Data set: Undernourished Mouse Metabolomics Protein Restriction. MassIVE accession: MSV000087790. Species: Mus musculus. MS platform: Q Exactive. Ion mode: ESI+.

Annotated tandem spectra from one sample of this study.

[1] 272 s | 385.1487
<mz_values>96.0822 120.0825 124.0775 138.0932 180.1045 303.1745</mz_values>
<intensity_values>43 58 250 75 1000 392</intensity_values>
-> Formula only (level 4): C20H21FN4OS, [M+H]+.
Peak assignments: 120.0825 C5H11FNO+

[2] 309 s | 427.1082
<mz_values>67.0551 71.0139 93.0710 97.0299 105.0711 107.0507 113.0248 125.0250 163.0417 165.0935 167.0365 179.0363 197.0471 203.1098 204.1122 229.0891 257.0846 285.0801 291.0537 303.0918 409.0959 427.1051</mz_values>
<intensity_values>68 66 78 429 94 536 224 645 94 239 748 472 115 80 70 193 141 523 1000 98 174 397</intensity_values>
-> Level 4: C15H13F3N8O4 | [M+H]+.
Peak assignments: 67.0551 C5H7+ | 93.0710 C4H10FO+ | 97.0299 C2H6FO3+ | 105.0711 C5H10FO+ | 107.0507 C4H8FO2+ | 167.0365 C6H4FN4O+ | 179.0363 C7H4FN4O+ | 204.1122 C11H14N3O+ | 409.0959 C15H12F3N8O3+ (H2O lost) | 427.1051 C15H14F3N8O4+ (precursor)

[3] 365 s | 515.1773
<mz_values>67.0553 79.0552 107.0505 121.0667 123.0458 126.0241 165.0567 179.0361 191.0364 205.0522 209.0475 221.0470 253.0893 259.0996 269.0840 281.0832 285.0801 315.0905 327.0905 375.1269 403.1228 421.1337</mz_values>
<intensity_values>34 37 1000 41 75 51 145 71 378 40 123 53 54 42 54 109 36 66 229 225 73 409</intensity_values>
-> Formula only (level 4): ion C21H31ClF3N2O7+; adduct uncertain.
Peak assignments: 107.0505 C4H8FO2+ | 121.0667 C5H10FO2+ | 123.0458 C4H8FO3+ | 165.0567 C6H10FO4+ | 179.0361 C9H8ClN2+ | 209.0475 C10H10ClN2O+ | 327.0905 C12H18ClF2N2O4+ (C9H13FO3 lost)
